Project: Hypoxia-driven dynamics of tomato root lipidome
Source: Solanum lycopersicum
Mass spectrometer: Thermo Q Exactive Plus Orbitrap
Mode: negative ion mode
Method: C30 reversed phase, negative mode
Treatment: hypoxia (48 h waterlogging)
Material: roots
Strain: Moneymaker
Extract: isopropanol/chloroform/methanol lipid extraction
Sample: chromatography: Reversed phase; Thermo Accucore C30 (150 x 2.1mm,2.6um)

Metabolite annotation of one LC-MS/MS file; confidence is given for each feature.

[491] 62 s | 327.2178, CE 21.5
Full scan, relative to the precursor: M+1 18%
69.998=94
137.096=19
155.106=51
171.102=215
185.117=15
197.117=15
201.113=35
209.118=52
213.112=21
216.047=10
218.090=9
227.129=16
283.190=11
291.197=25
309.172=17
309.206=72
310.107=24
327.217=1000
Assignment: The ion is C18H31O5-. (p = 1.00)

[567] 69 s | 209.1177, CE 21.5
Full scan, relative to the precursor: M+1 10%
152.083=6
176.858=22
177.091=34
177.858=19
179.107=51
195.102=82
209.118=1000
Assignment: The ion is C12H17O3-. Possibly formed in the source. (p = 0.91)

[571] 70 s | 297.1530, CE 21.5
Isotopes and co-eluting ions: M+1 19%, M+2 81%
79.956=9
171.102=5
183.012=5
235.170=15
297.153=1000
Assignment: C16H25O3S-; most likely C16H26O3S as [M-H]-. No structure assigned. (p = 0.95).
Chance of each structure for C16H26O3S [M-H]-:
- 4-decylbenzenesulfonic acid, CCCCCCCCCCc1ccc(S(=O)(=O)O)cc1: 0.12
- 2-decylbenzenesulfonic acid, CCCCCCCCCCc1ccccc1S(=O)(=O)O: 0.10
- something else: 0.78

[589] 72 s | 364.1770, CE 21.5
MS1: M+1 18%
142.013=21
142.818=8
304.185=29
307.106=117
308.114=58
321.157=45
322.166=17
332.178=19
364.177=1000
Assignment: Ion C19H26NO6-; neutral C19H27NO6, RDBE 7; structure open.

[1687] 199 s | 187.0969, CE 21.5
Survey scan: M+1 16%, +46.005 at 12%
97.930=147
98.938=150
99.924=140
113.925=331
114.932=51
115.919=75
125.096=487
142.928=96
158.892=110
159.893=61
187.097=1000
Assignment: Unassigned.

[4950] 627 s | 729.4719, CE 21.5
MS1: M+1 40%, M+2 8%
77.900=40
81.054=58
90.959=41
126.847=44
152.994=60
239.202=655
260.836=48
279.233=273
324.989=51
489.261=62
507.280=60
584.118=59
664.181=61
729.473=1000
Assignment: C39H70O10P-; most likely C39H71O10P as [M-H]-. No structure assigned. Class: Glycerophospholipids. (p = 0.95)

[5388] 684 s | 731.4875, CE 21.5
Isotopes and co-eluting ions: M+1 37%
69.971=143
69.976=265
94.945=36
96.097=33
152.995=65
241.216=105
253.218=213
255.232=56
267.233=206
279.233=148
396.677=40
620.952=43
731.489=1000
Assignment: phosphatidylglycerol (or its isomer BMP); PG 33:2; C39H73O10P; [M-H]-. Only the total of carbons and double bonds is known.

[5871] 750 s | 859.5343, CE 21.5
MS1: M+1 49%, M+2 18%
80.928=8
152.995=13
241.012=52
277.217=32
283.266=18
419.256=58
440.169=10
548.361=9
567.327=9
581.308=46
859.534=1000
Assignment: The ion is C45H80O13P-. Class: Glycerophospholipids. (p = 0.99)

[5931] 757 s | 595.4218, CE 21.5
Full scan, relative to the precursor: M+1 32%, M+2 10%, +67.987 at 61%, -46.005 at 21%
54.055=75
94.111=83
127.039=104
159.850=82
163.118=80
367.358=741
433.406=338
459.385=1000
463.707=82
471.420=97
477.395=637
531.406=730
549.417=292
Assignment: The ion is C34H59O8-. (p = 0.98)

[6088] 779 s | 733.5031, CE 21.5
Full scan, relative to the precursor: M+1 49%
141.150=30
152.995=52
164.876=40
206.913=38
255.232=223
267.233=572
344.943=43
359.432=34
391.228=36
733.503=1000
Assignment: Peaks explained: 267.233 C17H31O2-, 255.232 C16H31O2-. Level 3: PG 16:0_17:1 | C39H75O10P | [M-H]-. Double-bond positions are not determined.

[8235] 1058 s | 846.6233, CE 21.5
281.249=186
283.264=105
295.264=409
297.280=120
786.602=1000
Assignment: C46H89NO10P-; most likely C45H88NO8P as [M+HCOO]-. No structure assigned. Class: Glycerophospholipids. (p = 0.97)
